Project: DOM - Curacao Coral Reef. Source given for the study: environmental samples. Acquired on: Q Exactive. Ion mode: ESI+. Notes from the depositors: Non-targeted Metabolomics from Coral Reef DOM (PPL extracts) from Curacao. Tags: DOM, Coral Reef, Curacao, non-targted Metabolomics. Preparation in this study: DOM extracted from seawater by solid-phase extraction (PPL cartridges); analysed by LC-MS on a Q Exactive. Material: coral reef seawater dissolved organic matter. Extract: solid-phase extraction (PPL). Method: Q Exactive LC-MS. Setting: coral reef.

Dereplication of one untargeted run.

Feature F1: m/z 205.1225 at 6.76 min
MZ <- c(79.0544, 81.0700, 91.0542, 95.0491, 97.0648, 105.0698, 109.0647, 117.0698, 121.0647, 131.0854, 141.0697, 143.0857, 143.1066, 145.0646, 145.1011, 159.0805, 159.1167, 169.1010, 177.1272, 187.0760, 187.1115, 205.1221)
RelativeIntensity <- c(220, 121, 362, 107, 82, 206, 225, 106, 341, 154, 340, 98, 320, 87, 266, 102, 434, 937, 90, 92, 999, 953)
label <- c("C6H7+", "C6H9+", "C7H7+", "C6H7O+", "C6H9O+", "C8H9+", "C7H9O+ loss of C6H8O", "C9H9+ loss of C4H8O2", "C8H9O+ loss of C5H8O", "C10H11+ loss of C3H6O2", "C11H9+ loss of C2H8O2", "C11H11+ loss of C2H6O2", NA, "C10H9O+ loss of C3H8O", "C11H13+ loss of C2H4O2", "C11H11O+ loss of C2H6O", "C12H15+ loss of CH2O2", "C13H13+ loss of 2 H2O", "C12H17O+ loss of CO", NA, "C13H15O+ loss of H2O", "C13H17O2+ (precursor)")
Interpretation: The ion is C13H17O2+.

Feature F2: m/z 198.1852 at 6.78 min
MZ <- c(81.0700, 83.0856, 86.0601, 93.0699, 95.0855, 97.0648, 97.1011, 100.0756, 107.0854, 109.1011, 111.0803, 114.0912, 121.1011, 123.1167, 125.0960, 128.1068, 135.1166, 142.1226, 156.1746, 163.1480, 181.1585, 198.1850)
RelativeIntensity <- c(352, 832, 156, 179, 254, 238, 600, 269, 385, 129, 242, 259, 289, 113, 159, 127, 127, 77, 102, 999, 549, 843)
label <- c("C6H9+", "C6H11+", "C4H8NO+", "C7H9+", "C7H11+", "C6H9O+", "C7H13+", "C5H10NO+ loss of C7H14", "C8H11+ loss of C4H13NO", "C8H13+ loss of C4H11NO", "C7H11O+ loss of C5H13N", "C6H12NO+ loss of C6H12", NA, "C9H15+ loss of C3H9NO", "C8H13O+ loss of C4H11N", "C7H14NO+ loss of C5H10", "C10H15+ loss of C2H9NO", "C8H16NO+ loss of C4H8", NA, "C12H19+ loss of H2O + NH3", "C12H21O+ loss of NH3", "C12H24NO+ (precursor)")
Interpretation: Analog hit: 3-hydroxylauric acid | CCCCCCCCCC(O)CC(=O)O | [M+H-H2O]+ | delta -0.9840 | +HN -O. (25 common, 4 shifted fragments) That gives C12H24NO+. Most simply O replaced by NH (such as acid to amide), position undetermined.

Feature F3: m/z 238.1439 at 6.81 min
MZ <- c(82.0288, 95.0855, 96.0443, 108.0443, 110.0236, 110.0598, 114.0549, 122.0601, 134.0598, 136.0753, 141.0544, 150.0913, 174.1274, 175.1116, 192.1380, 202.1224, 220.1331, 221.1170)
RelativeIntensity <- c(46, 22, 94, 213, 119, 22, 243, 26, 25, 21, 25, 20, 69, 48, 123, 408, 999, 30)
label <- c("C4H4NO+", NA, "C5H6NO+", "C6H6NO+", "C5H4NO2+", NA, "C5H8NO2+", NA, NA, NA, NA, NA, "C12H16N+ loss of CH2O2 + H2O", "C12H15O+ loss of CH5NO2", "C12H18NO+ loss of CH2O2", "C13H16NO+ loss of 2 H2O", "C13H18NO2+ loss of H2O", NA)
Interpretation: Best ion formula, uncertain: C13H20NO3+. Another ion of the same compound would help confirm this.

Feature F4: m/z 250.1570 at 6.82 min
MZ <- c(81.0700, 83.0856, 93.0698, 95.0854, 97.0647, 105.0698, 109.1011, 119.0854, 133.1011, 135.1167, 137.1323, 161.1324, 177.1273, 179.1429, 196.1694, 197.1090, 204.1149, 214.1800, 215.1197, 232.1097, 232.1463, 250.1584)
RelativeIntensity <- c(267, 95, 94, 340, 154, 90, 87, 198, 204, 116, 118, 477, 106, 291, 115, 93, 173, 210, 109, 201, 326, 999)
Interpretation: Not annotated.

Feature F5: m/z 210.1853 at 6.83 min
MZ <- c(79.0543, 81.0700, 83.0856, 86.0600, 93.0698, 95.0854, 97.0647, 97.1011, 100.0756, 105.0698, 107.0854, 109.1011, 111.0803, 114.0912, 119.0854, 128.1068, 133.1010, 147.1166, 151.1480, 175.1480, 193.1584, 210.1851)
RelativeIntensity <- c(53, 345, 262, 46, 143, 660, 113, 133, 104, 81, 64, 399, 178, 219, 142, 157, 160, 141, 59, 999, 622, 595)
label <- c("C6H7+", "C6H9+", "C6H11+", "C4H8NO+", "C7H9+", "C7H11+", "C6H9O+", "C7H13+", "C5H10NO+", "C8H9+", "C8H11+", "C8H13+", "C7H11O+ loss of C6H13N", "C6H12NO+ loss of C7H12", NA, "C7H14NO+ loss of C6H10", "C10H13+ loss of C3H11NO", "C11H15+ loss of C2H9NO", "C11H19+ loss of C2H5NO", "C13H19+ loss of H2O + NH3", "C13H21O+ loss of NH3", "C13H24NO+ (precursor)")
Interpretation: The ion is C13H24NO+.

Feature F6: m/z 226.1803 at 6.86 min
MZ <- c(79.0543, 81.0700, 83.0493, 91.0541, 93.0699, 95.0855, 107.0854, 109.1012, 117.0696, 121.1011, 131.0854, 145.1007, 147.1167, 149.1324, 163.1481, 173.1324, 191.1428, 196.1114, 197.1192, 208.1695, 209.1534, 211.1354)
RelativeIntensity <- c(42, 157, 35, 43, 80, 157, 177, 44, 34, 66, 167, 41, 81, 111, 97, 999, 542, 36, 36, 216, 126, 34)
label <- c("C6H7+", "C6H9+", NA, "C7H7+", "C7H9+", "C7H11+", "C8H11+", "C8H13+", NA, NA, "C10H11+ loss of C3H13NO2", "C11H13+ loss of C2H11NO2", "C11H15+ loss of C2H9NO2", "C11H17+ loss of C2H7NO2", "C12H19+ loss of CH5NO2", "C13H17+ loss of 2 H2O + NH3", "C13H19O+ loss of H2O + NH3", NA, NA, "C13H22NO+ loss of H2O", "C13H21O2+ loss of NH3", NA)
Interpretation: The ion is C13H24NO2+.

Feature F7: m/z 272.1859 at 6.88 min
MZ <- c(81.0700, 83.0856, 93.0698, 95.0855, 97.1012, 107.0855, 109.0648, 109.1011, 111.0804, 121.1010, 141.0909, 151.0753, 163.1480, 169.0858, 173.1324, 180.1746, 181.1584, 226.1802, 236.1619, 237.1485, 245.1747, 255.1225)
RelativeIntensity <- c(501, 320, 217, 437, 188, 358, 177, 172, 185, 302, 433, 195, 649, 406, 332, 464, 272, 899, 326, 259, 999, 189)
label <- c("C6H9+", "C6H11+", "C7H9+", "C7H11+", "C7H13+", "C8H11+", "C7H9O+", "C8H13+", "C7H11O+", NA, "C8H13O2+", NA, "C12H19+", "C9H13O3+", "C13H17+ loss of CH9NO4", "C12H22N+ loss of C2H4O4", "C12H21O+ loss of C2H5NO3", "C13H24NO2+ loss of CH2O2", NA, "C14H21O3+ loss of H2O + NH3", "C13H25O4+ loss of HCN", NA)
Interpretation: The ion is C14H26NO4+.

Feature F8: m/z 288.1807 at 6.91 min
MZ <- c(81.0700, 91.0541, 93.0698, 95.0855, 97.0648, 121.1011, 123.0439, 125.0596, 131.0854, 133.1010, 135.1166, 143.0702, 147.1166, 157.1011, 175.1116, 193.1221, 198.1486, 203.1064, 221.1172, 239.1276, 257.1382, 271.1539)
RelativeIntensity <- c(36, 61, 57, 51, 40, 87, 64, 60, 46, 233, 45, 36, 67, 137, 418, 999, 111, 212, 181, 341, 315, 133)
label <- c(NA, "C7H7+", "C7H9+", "C7H11+", NA, NA, "C7H7O2+", "C7H9O2+", "C10H11+", "C10H13+", "C10H15+", NA, "C11H15+", "C12H13+", "C12H15O+", "C12H17O2+ loss of C2H9NO3", "C11H20NO2+ loss of C3H6O3", "C13H15O2+ loss of CH11NO3", "C13H17O3+ loss of CH9NO2", "C13H19O4+ loss of CH7NO", "C13H21O5+ loss of CH5N", "C14H23O5+ loss of NH3")
Interpretation: The ion is C14H26NO5+.
